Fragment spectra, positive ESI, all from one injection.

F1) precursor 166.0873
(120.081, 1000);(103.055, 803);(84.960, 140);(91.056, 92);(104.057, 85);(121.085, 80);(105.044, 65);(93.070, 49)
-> [M+H]+ of C9H11NO2: Phenylalanine, NC(Cc1ccccc1)C(=O)O. (p = 0.93). Retention time: 0.5 min.
Possible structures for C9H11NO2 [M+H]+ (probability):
- Phenylalanine, NC(Cc1ccccc1)C(=O)O (0.93)
- other (0.07)
Peaks:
- 120.081 C8H10N+ phenylalanine immonium
- 103.055 C8H7+ (loss of CH5NO2)
- 93.070 C7H9+ (piece *Cc1ccccc1)
- 91.056 C7H7+ benzyl/tropylium

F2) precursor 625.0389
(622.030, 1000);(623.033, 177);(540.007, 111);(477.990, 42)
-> No annotation. Retention time: 1.6 min.

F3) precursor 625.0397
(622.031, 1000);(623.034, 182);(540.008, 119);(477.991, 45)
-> Unassigned. Retention time: 3.2 min.

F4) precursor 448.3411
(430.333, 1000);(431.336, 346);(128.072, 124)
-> The ion is C27H46NO4+. Likely class: Steroids and steroid derivatives. (p = 1.00). Retention time: 4.2 min.
Peaks:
- 430.333 C27H44NO3+ (loss of H2O)
- 128.072 C6H10NO2+

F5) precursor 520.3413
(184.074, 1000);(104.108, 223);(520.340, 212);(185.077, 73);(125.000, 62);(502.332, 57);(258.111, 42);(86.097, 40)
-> Level 3: LPC 18:2 | C26H50NO7P | [M+H]+. Double-bond position and branching are not determined. Retention time: 6.0 min.
Peaks:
- 520.340 C26H51NO7P+ precursor
- 502.332 C26H49NO6P+ (loss of H2O)
- 258.111 C8H21NO6P+
- 184.074 C5H15NO4P+
- 125.000 C2H6O4P+
- 104.108 C5H14NO+
- 86.097 C5H12N+

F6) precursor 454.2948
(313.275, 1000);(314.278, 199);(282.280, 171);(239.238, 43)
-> Fragments are those of a lysophosphatidylethanolamine. Mass fits LPE 16:0, C21H44NO7P, as [M+H]+. Retention time: 6.1 min.
Peaks:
- 313.275 C19H37O3+
- 282.280 C18H36NO+
- 239.238 C16H31O+

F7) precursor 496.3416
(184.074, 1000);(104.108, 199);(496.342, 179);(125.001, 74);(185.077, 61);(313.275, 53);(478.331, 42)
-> Fragments are those of a lysophosphatidylcholine. Mass fits LPC 16:0, C24H50NO7P, as [M+H]+. Retention time: 6.2 min.
Peaks:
- 496.342 C24H51NO7P+ precursor
- 478.331 C24H49NO6P+ (loss of H2O)
- 313.275 C19H37O3+
- 184.074 C5H15NO4P+
- 125.001 C2H6O4P+
- 104.108 C5H14NO+

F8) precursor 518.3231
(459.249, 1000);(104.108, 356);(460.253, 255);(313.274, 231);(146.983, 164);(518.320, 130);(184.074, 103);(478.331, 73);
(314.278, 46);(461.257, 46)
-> C24H50NO7P, [M+Na]+: LPC 16:0 or an isomer (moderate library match). Class: lysophosphatidylcholine. Retention time: 6.2 min.
Peaks:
- 518.320 C24H50NNaO7P+ precursor
- 459.249 C21H41NaO7P+ (loss of C3H9N)
- 313.274 C19H37O3+
- 146.983 C2H5NaO4P+
- 104.108 C5H14NO+

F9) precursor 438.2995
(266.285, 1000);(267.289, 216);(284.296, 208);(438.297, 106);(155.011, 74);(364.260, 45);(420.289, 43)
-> C21H44NO6P, seen as [M+H]+: LPE O-16:1. Retention time: 6.3 min.
Peaks:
- 438.297 C21H45NO6P+ precursor
- 420.289 C21H43NO5P+ (loss of H2O)
- 284.296 C18H38NO+
- 266.285 C18H36N+
- 155.011 C3H8O5P+

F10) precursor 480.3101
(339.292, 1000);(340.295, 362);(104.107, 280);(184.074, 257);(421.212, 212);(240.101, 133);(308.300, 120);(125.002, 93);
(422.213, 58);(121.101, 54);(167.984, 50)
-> The ion is C23H47NO7P+. Likely class: Glycerophospholipids. (p = 1.00). Retention time: 6.3 min.
Peaks:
- 339.292 C21H39O3+
- 240.101 C8H19NO5P+
- 184.074 C5H15NO4P+
- 121.101 C9H13+
- 104.107 C5H14NO+

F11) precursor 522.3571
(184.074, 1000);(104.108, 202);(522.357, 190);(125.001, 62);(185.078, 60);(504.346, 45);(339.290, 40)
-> Lipid: LPC 18:1 (C26H52NO7P, [M+H]+). Retention time: 6.3 min.
Peaks:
- 522.357 C26H53NO7P+ precursor
- 504.346 C26H51NO6P+ (loss of H2O)
- 339.290 C21H39O3+
- 184.074 C5H15NO4P+
- 125.001 C2H6O4P+
- 104.108 C5H14NO+

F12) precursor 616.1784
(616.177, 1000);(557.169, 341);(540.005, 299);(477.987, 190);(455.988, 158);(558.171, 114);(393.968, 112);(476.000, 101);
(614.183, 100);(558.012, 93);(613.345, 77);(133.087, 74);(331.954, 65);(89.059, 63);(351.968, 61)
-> No annotation. Retention time: 6.4 min.

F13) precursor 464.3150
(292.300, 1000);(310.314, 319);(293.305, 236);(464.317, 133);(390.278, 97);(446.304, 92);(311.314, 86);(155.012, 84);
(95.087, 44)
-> Ion C23H47NO6P+, likely [M+H]+ of C23H46NO6P; structure open. (p = 0.99). Retention time: 6.4 min.
Possible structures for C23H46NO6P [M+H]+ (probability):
- CCCCCC=CCC=CCCCCCCCCNCCOP(=O)(O)OCC(O)CO (in silico) (0.14)
- other (0.86)
Peaks:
- 464.317 C23H47NO6P+ precursor
- 446.304 C23H45NO5P+ (loss of H2O)
- 390.278 C20H41NO4P+ (loss of C3H6O2)
- 292.300 C20H38N+

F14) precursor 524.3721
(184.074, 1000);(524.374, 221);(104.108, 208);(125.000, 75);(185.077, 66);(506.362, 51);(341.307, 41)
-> LPC 18:0, C26H54NO7P, [M+H]+; lysophosphatidylcholine by its class-specific fragments. Retention time: 6.6 min.
Peaks:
- 524.374 C26H55NO7P+ precursor
- 506.362 C26H53NO6P+ (loss of H2O)
- 341.307 C21H41O3+
- 184.074 C5H15NO4P+
- 125.000 C2H6O4P+
- 104.108 C5H14NO+

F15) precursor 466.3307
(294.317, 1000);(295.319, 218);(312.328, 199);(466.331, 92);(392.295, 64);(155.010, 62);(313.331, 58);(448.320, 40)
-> Ion C23H49NO6P+, likely [M+H]+ of C23H48NO6P; structure open. Likely class: Glycerophospholipids. (p = 0.98). Retention time: 6.8 min.
Possible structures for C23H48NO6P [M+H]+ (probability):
- CCCCCCCCC=CCCCCCCCCNCCOP(=O)(O)OCC(O)CO (in silico) (0.09)
- other (0.91)
Peaks:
- 466.331 C23H49NO6P+ precursor
- 448.320 C23H47NO5P+ (loss of H2O)
- 392.295 C20H43NO4P+ (loss of C3H6O2)
- 312.328 C20H42NO+
- 294.317 C20H40N+
- 155.010 C3H8O5P+

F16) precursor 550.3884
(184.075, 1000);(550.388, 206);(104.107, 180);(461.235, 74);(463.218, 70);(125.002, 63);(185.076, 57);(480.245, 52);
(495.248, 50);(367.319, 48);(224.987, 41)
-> Fragments are those of a lysophosphatidylcholine. Mass fits LPC 20:1, C28H56NO7P, as [M+H]+. Retention time: 6.8 min.
Peaks:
- 550.388 C28H57NO7P+ precursor
- 184.075 C5H15NO4P+
- 104.107 C5H14NO+

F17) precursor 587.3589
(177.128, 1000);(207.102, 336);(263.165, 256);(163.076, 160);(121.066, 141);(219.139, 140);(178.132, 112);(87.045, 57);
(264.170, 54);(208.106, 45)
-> Level 2: C34H50O8 | [M+H]+ | Cc1cc(CCC(=O)OCCOCCOCCOC(=O)CCc2cc(C)c(O)c(C(C)(C)C)c2)cc(C(C)(C)C)c1O. Retention time: 7.1 min.
Peaks:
- 263.165 C16H23O3+ (piece *CCOC(=O)CCc1cc(C)c(O)c(C(C)(C)C)c1)
- 219.139 C14H19O2+ (piece *C(=O)CCc1cc(C)c(O)c(C(C)(C)C)c1)
- 207.102 C12H15O3+
- 177.128 C12H17O+ (piece *Cc1cc(C)c(O)c(C(C)(C)C)c1)
- 163.076 C10H11O2+
- 121.066 C8H9O+
- 87.045 C4H7O2+

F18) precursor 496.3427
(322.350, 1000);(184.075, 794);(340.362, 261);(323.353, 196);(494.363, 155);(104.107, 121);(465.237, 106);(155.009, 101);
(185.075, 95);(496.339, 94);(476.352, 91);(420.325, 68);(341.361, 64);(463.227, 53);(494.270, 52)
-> Lipid: LPC 16:0 (C24H50NO7P, [M+H]+). Branching and the place of the chain on the backbone are not determined. Retention time: 7.2 min.
Peaks:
- 496.339 C24H51NO7P+ precursor
- 420.325 C22H47NO4P+ (loss of C2H4O3)
- 322.350 C22H44N+
- 104.107 C5H14NO+

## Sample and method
Organism or sample type: Homo sapiens
Instrument: impact
Clinical group: inflammatory bowel disease
Material: intestinal biopsy
